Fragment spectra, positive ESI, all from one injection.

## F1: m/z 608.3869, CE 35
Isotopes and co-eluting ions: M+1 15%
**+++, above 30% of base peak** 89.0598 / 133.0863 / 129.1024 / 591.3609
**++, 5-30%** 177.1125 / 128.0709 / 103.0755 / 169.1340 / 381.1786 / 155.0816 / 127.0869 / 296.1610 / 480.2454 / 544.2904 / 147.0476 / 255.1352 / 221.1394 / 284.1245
Composition C26H58NO14+; not identified further. tR 1.7 min.

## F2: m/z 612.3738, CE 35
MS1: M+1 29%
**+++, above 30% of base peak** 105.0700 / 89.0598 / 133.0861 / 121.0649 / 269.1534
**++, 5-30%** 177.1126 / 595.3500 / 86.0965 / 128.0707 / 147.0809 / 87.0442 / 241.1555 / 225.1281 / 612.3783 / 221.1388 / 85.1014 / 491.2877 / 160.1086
Composition C32H54NO10+; not identified further. tR 1.8 min.

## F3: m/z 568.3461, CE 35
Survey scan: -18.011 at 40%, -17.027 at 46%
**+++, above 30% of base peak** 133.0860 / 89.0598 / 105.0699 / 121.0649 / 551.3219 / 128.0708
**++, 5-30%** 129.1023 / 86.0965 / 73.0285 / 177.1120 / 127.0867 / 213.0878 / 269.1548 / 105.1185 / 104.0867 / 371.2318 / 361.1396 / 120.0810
Composition C30H50NO9+; not identified further. tR 1.8 min.

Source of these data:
Sample origin: Homo sapiens
Acquired on: Obitrap ID-X Tribrid
Method: reversed-phase C18, positive ESI, lipidomics
Decomposition stage: Fresh
Material: tibial bone
Time: 2-10 days (fresh, pre-placement)
Clinical group: deceased body donor
Dataset: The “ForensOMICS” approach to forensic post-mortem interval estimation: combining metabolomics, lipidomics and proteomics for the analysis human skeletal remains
